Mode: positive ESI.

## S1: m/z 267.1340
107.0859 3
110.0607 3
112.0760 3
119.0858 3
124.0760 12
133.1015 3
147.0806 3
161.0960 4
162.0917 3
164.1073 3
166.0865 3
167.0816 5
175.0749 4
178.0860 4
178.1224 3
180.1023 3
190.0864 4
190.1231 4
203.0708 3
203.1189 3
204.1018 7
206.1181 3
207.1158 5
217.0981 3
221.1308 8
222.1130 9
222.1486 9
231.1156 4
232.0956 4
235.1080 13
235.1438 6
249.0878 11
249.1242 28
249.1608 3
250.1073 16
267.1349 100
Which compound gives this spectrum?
Composition C13H19N2O4+; not identified further. Confidence 0.92. Eluted at 155 s.
Peak formulas, by exact mass: 267.1349: precursor | 250.1073: C13H16NO4+ (NH3 lost) | 249.1242: C13H17N2O3+ (H2O lost) | 235.1080: C12H15N2O3+ (CH4O lost) | 222.1130: C12H16NO3+ (CH3NO lost) | 217.0981: C12H13N2O2+ (CH6O2 lost) | 206.1181: C12H16NO2+ (CH3NO2 lost) | 204.1018: C12H14NO2+ (CH5NO2 lost) | 203.1189: C12H15N2O+ (CH2O2 + H2O lost) | 203.0708: C12H11O3+ (CH8N2O lost) | 190.1231: C12H16NO+ (CH3NO3 lost) | 190.0864: C11H12NO2+ (C2H7NO2 lost) | 180.1023: C10H14NO2+ (C3H5NO2 lost) | 178.0860: C10H12NO2+ (C3H7NO2 lost) | 167.0816: C8H11N2O2+ (C5H8O2 lost) | 166.0865: C9H12NO2+ (C4H7NO2 lost) | 164.1073: C10H14NO+ (C3H5NO3 lost) | 162.0917: C10H12NO+ (C3H7NO3 lost) | 161.0960: C11H13O+ (C2H6N2O3 lost) | 147.0806: C10H11O+ (C3H8N2O3 lost) | 133.1015: C10H13+ (C3H6N2O4 lost) | 124.0760: C7H10NO+ (C6H9NO3 lost) | 119.0858: C9H11+ (C4H8N2O4 lost) | 112.0760: C6H10NO+ (C7H9NO3 lost) | 110.0607: C6H8NO+ (C7H11NO3 lost) | 107.0859: C8H11+ (C5H8N2O4 lost)

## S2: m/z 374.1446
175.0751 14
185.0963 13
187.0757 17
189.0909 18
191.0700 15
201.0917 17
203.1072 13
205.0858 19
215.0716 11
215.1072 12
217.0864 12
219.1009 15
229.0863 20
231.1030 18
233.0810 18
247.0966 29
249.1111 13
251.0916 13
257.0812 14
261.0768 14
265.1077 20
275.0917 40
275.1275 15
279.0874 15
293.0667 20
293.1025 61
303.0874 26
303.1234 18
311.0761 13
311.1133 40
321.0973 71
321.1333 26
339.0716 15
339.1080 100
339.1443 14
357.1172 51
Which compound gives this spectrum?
Likely formula C16H20O9 ([M+NH4]+, ion C16H24NO9+). Confidence 0.97. Eluted at 159 s.
Peak formulas, by exact mass: 339.1080: C16H19O8+ (H2O + NH3 lost) | 321.0973: C16H17O7+ (2 H2O + NH3 lost) | 311.1133: C15H19O7+ (CH5NO2 lost) | 311.0761: C14H15O8+ (C2H9NO lost) | 303.0874: C16H15O6+ (H9NO3 lost) | 293.1025: C15H17O6+ (CH7NO3 lost) | 293.0667: C14H13O7+ (C2H11NO2 lost) | 279.0874: C14H15O6+ (C2H9NO3 lost) | 275.0917: C15H15O5+ (CH9NO4 lost) | 265.1077: C14H17O5+ (C2H7NO4 lost) | 261.0768: C14H13O5+ (C2H11NO4 lost) | 257.0812: C15H13O4+ (CH11NO5 lost) | 251.0916: C13H15O5+ (C3H9NO4 lost) | 247.0966: C14H15O4+ (C2H9NO5 lost) | 233.0810: C13H13O4+ (C3H11NO5 lost) | 231.1030: C14H15O3+ (C2H9NO6 lost) | 229.0863: C14H13O3+ (C2H11NO6 lost) | 217.0864: C13H13O3+ (C3H11NO6 lost) | 215.1072: C14H15O2+ (C2H9NO7 lost) | 215.0716: C13H11O3+ (C3H13NO6 lost) | 205.0858: C12H13O3+ (C4H11NO6 lost) | 203.1072: C13H15O2+ (C3H9NO7 lost) | 201.0917: C13H13O2+ (C3H11NO7 lost) | 189.0909: C12H13O2+ (C4H11NO7 lost) | 187.0757: C12H11O2+ (C4H13NO7 lost) | 185.0963: C13H13O+ (C3H11NO8 lost) | 175.0751: C11H11O2+ (C5H13NO7 lost)

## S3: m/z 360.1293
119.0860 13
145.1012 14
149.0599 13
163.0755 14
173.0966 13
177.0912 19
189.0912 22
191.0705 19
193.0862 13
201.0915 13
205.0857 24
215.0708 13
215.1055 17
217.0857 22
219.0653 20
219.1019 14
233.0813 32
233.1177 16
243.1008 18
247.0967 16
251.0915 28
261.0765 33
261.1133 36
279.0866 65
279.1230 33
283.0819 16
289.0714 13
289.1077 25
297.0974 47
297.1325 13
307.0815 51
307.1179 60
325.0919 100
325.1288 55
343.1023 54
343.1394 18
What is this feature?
Likely formula C15H18O9 ([M+NH4]+, ion C15H22NO9+). Confidence 0.98. Eluted at 150 s.
Peak formulas, by exact mass: 343.1023: C15H19O9+ (NH3 lost) | 325.0919: C15H17O8+ (H2O + NH3 lost) | 307.0815: C15H15O7+ (2 H2O + NH3 lost) | 297.0974: C14H17O7+ (CH5NO2 lost) | 289.0714: C15H13O6+ (H9NO3 lost) | 283.0819: C13H15O7+ (C2H7NO2 lost) | 279.0866: C14H15O6+ (CH7NO3 lost) | 261.0765: C14H13O5+ (CH9NO4 lost) | 251.0915: C13H15O5+ (C2H7NO4 lost) | 247.0967: C14H15O4+ (CH7NO5 lost) | 233.1177: C14H17O3+ (CH5NO6 lost) | 233.0813: C13H13O4+ (C2H9NO5 lost) | 219.1019: C13H15O3+ (C2H7NO6 lost) | 219.0653: C12H11O4+ (C3H11NO5 lost) | 215.0708: C13H11O3+ (C2H11NO6 lost) | 201.0915: C13H13O2+ (C2H9NO7 lost) | 193.0862: C11H13O3+ (C4H9NO6 lost) | 191.0705: C11H11O3+ (C4H11NO6 lost) | 189.0912: C12H13O2+ (C3H9NO7 lost) | 177.0912: C11H13O2+ (C4H9NO7 lost) | 173.0966: C12H13O+ (C3H9NO8 lost) | 163.0755: C10H11O2+ (C5H11NO7 lost) | 149.0599: C9H9O2+ | 145.1012: C11H13+ | 119.0860: C9H11+

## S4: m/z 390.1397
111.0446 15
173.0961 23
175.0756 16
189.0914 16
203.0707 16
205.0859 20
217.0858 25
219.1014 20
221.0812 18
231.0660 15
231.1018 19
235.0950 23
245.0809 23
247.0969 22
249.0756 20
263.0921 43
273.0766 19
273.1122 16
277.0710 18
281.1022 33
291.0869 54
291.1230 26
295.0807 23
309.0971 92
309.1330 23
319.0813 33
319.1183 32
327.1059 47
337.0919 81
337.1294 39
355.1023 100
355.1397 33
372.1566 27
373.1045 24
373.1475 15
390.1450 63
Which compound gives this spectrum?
Likely formula C16H20O10 ([M+NH4]+, ion C16H24NO10+). Confidence 0.98. Eluted at 158 s.
Peak formulas, by exact mass: 390.1450: precursor | 355.1023: C16H19O9+ (H2O + NH3 lost) | 337.0919: C16H17O8+ (2 H2O + NH3 lost) | 319.0813: C16H15O7+ (H9NO3 lost) | 309.0971: C15H17O7+ (CH7NO3 lost) | 291.0869: C15H15O6+ (CH9NO4 lost) | 281.1022: C14H17O6+ (C2H7NO4 lost) | 277.0710: C14H13O6+ (C2H11NO4 lost) | 273.0766: C15H13O5+ (CH11NO5 lost) | 263.0921: C14H15O5+ (C2H9NO5 lost) | 247.0969: C14H15O4+ (C2H9NO6 lost) | 245.0809: C14H13O4+ (C2H11NO6 lost) | 231.1018: C14H15O3+ (C2H9NO7 lost) | 231.0660: C13H11O4+ (C3H13NO6 lost) | 221.0812: C12H13O4+ (C4H11NO6 lost) | 217.0858: C13H13O3+ (C3H11NO7 lost) | 205.0859: C12H13O3+ (C4H11NO7 lost) | 203.0707: C12H11O3+ (C4H13NO7 lost) | 189.0914: C12H13O2+ | 175.0756: C11H11O2+ | 173.0961: C12H13O+ | 111.0446: C6H7O2+

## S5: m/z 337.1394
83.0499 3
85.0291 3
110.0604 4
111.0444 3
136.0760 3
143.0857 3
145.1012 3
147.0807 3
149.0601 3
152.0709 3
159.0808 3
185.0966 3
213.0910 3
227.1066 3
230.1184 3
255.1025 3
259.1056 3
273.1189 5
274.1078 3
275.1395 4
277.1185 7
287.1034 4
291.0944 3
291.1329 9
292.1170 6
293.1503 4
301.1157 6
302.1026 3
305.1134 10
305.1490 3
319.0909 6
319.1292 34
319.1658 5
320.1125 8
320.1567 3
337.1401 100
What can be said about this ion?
Composition C16H21N2O6+; not identified further. Confidence 0.99. Eluted at 153 s.
Peak formulas, by exact mass: 337.1401: precursor | 319.1292: C16H19N2O5+ (H2O lost) | 305.1134: C15H17N2O5+ (CH4O lost) | 302.1026: C16H16NO5+ (H2O + NH3 lost) | 293.1503: C15H21N2O4+ (CO2 lost) | 287.1034: C15H15N2O4+ (CH6O2 lost) | 277.1185: C14H17N2O4+ (C2H4O2 lost) | 275.1395: C15H19N2O3+ (CH2O3 lost) | 274.1078: C15H16NO4+ (CH5NO2 lost) | 230.1184: C14H16NO2+ (C2H5NO4 lost) | 227.1066: C15H15O2+ (CH6N2O4 lost) | 213.0910: C14H13O2+ (C2H8N2O4 lost) | 185.0966: C13H13O+ (C3H8N2O5 lost) | 159.0808: C11H11O+ (C5H10N2O5 lost) | 152.0709: C8H10NO2+ (C8H11NO4 lost) | 149.0601: C9H9O2+ (C7H12N2O4 lost) | 147.0807: C10H11O+ (C6H10N2O5 lost) | 145.1012: C11H13+ (C5H8N2O6 lost) | 143.0857: C11H11+ (C5H10N2O6 lost) | 136.0760: C8H10NO+ | 111.0444: C6H7O2+ | 110.0604: C6H8NO+ | 85.0291: C4H5O2+ | 83.0499: C5H7O+

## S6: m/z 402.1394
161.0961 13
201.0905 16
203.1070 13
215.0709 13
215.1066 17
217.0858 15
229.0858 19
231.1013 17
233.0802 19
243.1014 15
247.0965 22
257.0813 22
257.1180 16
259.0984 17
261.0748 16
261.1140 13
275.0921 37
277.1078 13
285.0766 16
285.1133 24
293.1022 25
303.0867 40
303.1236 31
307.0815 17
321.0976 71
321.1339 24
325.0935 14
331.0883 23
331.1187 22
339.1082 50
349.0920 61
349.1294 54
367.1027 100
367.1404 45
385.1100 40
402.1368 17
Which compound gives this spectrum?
Likely formula C17H20O10 ([M+NH4]+, ion C17H24NO10+). Confidence 0.95. Eluted at 152 s.
Peak formulas, by exact mass: 402.1368: precursor | 367.1027: C17H19O9+ (H2O + NH3 lost) | 349.0920: C17H17O8+ (2 H2O + NH3 lost) | 339.1082: C16H19O8+ (CH5NO2 lost) | 325.0935: C15H17O8+ (C2H7NO2 lost) | 321.0976: C16H17O7+ (CH7NO3 lost) | 307.0815: C15H15O7+ (C2H9NO3 lost) | 303.0867: C16H15O6+ (CH9NO4 lost) | 293.1022: C15H17O6+ (C2H7NO4 lost) | 285.0766: C16H13O5+ (CH11NO5 lost) | 277.1078: C15H17O5+ (C2H7NO5 lost) | 275.0921: C15H15O5+ (C2H9NO5 lost) | 261.1140: C15H17O4+ (C2H7NO6 lost) | 259.0984: C15H15O4+ (C2H9NO6 lost) | 257.1180: C16H17O3+ (CH7NO7 lost) | 257.0813: C15H13O4+ (C2H11NO6 lost) | 247.0965: C14H15O4+ (C3H9NO6 lost) | 229.0858: C14H13O3+ (C3H11NO7 lost) | 215.1066: C14H15O2+ (C3H9NO8 lost) | 215.0709: C13H11O3+ (C4H13NO7 lost) | 203.1070: C13H15O2+ (C4H9NO8 lost) | 161.0961: C11H13O+

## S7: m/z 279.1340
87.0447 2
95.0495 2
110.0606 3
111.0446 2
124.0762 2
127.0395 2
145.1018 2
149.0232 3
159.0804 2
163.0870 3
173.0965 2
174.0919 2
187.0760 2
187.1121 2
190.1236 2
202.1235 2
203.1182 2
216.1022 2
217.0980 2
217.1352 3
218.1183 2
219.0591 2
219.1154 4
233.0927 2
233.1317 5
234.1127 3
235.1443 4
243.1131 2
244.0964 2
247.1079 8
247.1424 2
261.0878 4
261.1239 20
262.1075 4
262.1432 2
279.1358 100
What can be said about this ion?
Best ion formula, uncertain: C14H19N2O4+. Confidence 0.86. Eluted at 152 s.
Peak formulas, by exact mass: 279.1358: precursor | 262.1075: C14H16NO4+ (NH3 lost) | 261.1239: C14H17N2O3+ (H2O lost) | 247.1079: C13H15N2O3+ (CH4O lost) | 243.1131: C14H15N2O2+ (2 H2O lost) | 235.1443: C13H19N2O2+ (CO2 lost) | 234.1127: C13H16NO3+ (CH3NO lost) | 233.0927: C12H13N2O3+ (C2H6O lost) | 218.1183: C13H16NO2+ (CH3NO2 lost) | 217.1352: C13H17N2O+ (CH2O3 lost) | 217.0980: C12H13N2O2+ (C2H6O2 lost) | 216.1022: C13H14NO2+ (CH5NO2 lost) | 203.1182: C12H15N2O+ (C2H4O3 lost) | 202.1235: C13H16NO+ (CH3NO3 lost) | 190.1236: C12H16NO+ (C2H3NO3 lost) | 187.1121: C13H15O+ (CH4N2O3 lost) | 187.0760: C12H11O2+ (C2H8N2O2 lost) | 174.0919: C11H12NO+ (C3H7NO3 lost) | 173.0965: C12H13O+ (C2H6N2O3 lost) | 163.0870: C9H11N2O+ (C5H8O3 lost) | 159.0804: C11H11O+ (C3H8N2O3 lost) | 149.0232: C8H5O3+ (C6H14N2O lost) | 145.1018: C11H13+ (C3H6N2O4 lost) | 127.0395: C6H7O3+ (C8H12N2O lost) | 124.0762: C7H10NO+ (C7H9NO3 lost) | 111.0446: C6H7O2+ (C8H12N2O2 lost) | 110.0606: C6H8NO+ (C8H11NO3 lost) | 95.0495: C6H7O+ (C8H12N2O3 lost) | 87.0447: C4H7O2+ (C10H12N2O2 lost)

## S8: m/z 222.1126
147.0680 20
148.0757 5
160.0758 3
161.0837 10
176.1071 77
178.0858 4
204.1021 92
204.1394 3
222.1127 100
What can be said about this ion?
Composition C12H16NO3+; not identified further. Confidence 1.00. Eluted at 152 s.
Peak formulas, by exact mass: 222.1127: precursor | 204.1021: C12H14NO2+ (H2O lost) | 176.1071: C11H14NO+ (CH2O2 lost) | 161.0837: C10H11NO+• | 148.0757: C9H10NO+ (C3H6O2 lost) | 147.0680: C9H9NO+•

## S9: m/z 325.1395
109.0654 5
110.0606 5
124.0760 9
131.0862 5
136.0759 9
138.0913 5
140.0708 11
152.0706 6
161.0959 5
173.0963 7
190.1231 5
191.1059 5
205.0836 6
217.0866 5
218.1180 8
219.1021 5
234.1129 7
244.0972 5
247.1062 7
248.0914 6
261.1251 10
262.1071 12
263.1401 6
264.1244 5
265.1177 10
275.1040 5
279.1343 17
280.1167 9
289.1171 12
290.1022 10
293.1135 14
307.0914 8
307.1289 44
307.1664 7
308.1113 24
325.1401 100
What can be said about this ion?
Composition C15H21N2O6+; not identified further. Confidence 0.99. Eluted at 159 s.
Peak formulas, by exact mass: 325.1401: precursor | 307.1289: C15H19N2O5+ (H2O lost) | 293.1135: C14H17N2O5+ (CH4O lost) | 290.1022: C15H16NO5+ (H2O + NH3 lost) | 279.1343: C14H19N2O4+ (CH2O2 lost) | 275.1040: C14H15N2O4+ (CH6O2 lost) | 264.1244: C14H18NO4+ (CH3NO2 lost) | 263.1401: C14H19N2O3+ (CH2O3 lost) | 261.1251: C14H17N2O3+ (CH2O2 + H2O lost) | 244.0972: C14H14NO3+ (CH7NO3 lost) | 234.1129: C13H16NO3+ (C2H5NO3 lost) | 219.1021: C13H15O3+ (C2H6N2O3 lost) | 218.1180: C13H16NO2+ (C2H5NO4 lost) | 217.0866: C13H13O3+ (C2H8N2O3 lost) | 205.0836: C7H13N2O5+ (C8H8O lost) | 190.1231: C12H16NO+ (C3H5NO5 lost) | 173.0963: C12H13O+ (C3H8N2O5 lost) | 161.0959: C11H13O+ (C4H8N2O5 lost) | 152.0706: C8H10NO2+ (C7H11NO4 lost) | 140.0708: C7H10NO2+ (C8H11NO4 lost) | 138.0913: C8H12NO+ (C7H9NO5 lost) | 136.0759: C8H10NO+ (C7H11NO5 lost) | 131.0862: C10H11+ (C5H10N2O6 lost) | 124.0760: C7H10NO+ | 110.0606: C6H8NO+ | 109.0654: C7H9O+

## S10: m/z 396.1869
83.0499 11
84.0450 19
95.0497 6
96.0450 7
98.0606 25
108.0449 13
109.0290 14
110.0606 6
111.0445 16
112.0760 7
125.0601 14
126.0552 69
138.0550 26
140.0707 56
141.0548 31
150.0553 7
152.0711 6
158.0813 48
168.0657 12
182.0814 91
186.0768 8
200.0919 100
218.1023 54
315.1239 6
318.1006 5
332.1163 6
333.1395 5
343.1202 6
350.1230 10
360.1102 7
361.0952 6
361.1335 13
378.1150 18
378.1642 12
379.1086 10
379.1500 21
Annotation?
Likely formula C16H29NO10 ([M+H]+, ion C16H30NO10+). Likely class: Organooxygen compounds. Confidence 0.96. Eluted at 157 s.
Peak formulas, by exact mass: 218.1023: C9H16NO5+ (C7H14O5 lost) | 200.0919: C9H14NO4+ (C7H16O6 lost) | 186.0768: C8H12NO4+ | 182.0814: C9H12NO3+ | 168.0657: C8H10NO3+ | 158.0813: C7H12NO3+ | 152.0711: C8H10NO2+ | 150.0553: C8H8NO2+ | 141.0548: C7H9O3+ | 140.0707: C7H10NO2+ | 138.0550: C7H8NO2+ | 126.0552: C6H8NO2+ | 125.0601: C7H9O2+ | 112.0760: C6H10NO+ | 111.0445: C6H7O2+ | 110.0606: C6H8NO+ | 109.0290: C6H5O2+ | 108.0449: C6H6NO+ | 98.0606: C5H8NO+ | 96.0450: C5H6NO+ | 95.0497: C6H7O+ | 84.0450: C4H6NO+ | 83.0499: C5H7O+

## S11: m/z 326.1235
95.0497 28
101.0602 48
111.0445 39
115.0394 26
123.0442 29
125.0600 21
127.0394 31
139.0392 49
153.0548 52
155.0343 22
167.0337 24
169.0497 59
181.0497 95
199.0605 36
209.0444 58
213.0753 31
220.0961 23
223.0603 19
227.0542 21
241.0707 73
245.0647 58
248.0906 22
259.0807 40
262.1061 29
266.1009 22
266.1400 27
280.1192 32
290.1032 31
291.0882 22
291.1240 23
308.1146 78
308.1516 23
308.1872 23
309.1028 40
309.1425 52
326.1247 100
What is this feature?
Likely formula C15H19NO7 ([M+H]+, ion C15H20NO7+). Confidence 0.86. Eluted at 154 s.
Peak formulas, by exact mass: 326.1247: precursor | 308.1146: C15H18NO6+ (H2O lost) | 291.0882: C15H15O6+ (H2O + NH3 lost) | 290.1032: C15H16NO5+ (2 H2O lost) | 280.1192: C14H18NO5+ (CH2O2 lost) | 241.0707: C11H13O6+ (C4H7NO lost) | 223.0603: C11H11O5+ (C4H9NO2 lost) | 209.0444: C10H9O5+ (C5H11NO2 lost) | 199.0605: C9H11O5+ (C6H9NO2 lost) | 181.0497: C9H9O4+ (C6H11NO3 lost) | 169.0497: C8H9O4+ (C7H11NO3 lost) | 167.0337: C8H7O4+ (C7H13NO3 lost) | 155.0343: C7H7O4+ (C8H13NO3 lost) | 153.0548: C8H9O3+ (C7H11NO4 lost) | 139.0392: C7H7O3+ (C8H13NO4 lost) | 127.0394: C6H7O3+ (C9H13NO4 lost) | 125.0600: C7H9O2+ | 123.0442: C7H7O2+ | 115.0394: C5H7O3+ | 111.0445: C6H7O2+ | 101.0602: C5H9O2+ | 95.0497: C6H7O+
Chance of each structure for C15H19NO7 [M+H]+: O=C(O)CCCC(NC(Cc1ccc(O)cc1)C(=O)O)C(=O)O, p=0.16 | other, p=0.84

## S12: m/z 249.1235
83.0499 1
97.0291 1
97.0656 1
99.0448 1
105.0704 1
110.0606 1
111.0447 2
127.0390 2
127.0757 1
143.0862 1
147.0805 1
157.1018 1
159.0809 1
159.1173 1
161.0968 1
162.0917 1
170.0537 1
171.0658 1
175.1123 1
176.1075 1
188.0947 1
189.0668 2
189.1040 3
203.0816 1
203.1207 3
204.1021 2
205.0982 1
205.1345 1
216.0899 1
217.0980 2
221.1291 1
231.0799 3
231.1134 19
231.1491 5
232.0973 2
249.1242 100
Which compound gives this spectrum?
Composition C13H17N2O3+; not identified further. Confidence 0.92. Eluted at 157 s.
Peak formulas, by exact mass: 249.1242: precursor | 232.0973: C13H14NO3+ (NH3 lost) | 231.1134: C13H15N2O2+ (H2O lost) | 221.1291: C12H17N2O2+ (CO lost) | 217.0980: C12H13N2O2+ (CH4O lost) | 205.1345: C12H17N2O+ (CO2 lost) | 205.0982: C11H13N2O2+ (C2H4O lost) | 204.1021: C12H14NO2+ (CH3NO lost) | 203.0816: C11H11N2O2+ (C2H6O lost) | 189.0668: C10H9N2O2+ (C3H8O lost) | 176.1075: C11H14NO+ (C2H3NO2 lost) | 175.1123: C12H15O+ (CH2N2O2 lost) | 162.0917: C10H12NO+ (C3H5NO2 lost) | 161.0968: C11H13O+ (C2H4N2O2 lost) | 159.1173: C12H15+ (CH2N2O3 lost) | 159.0809: C11H11O+ (C2H6N2O2 lost) | 157.1018: C12H13+ (CH4N2O3 lost) | 147.0805: C10H11O+ (C3H6N2O2 lost) | 143.0862: C11H11+ (C2H6N2O3 lost) | 127.0757: C7H11O2+ (C6H6N2O lost) | 127.0390: C6H7O3+ (C7H10N2 lost) | 111.0447: C6H7O2+ (C7H10N2O lost) | 110.0606: C6H8NO+ (C7H9NO2 lost) | 105.0704: C8H9+ (C5H8N2O3 lost) | 99.0448: C5H7O2+ (C8H10N2O lost) | 97.0656: C6H9O+ (C7H8N2O2 lost) | 97.0291: C5H5O2+ (C8H12N2O lost) | 83.0499: C5H7O+ (C8H10N2O2 lost)

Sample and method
Source given for the study: environmental samples
Acquired on: Q Exactive
Preparation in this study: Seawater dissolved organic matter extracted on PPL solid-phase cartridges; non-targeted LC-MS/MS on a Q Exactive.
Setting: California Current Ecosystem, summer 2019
Extract: PPL solid-phase extraction
Material: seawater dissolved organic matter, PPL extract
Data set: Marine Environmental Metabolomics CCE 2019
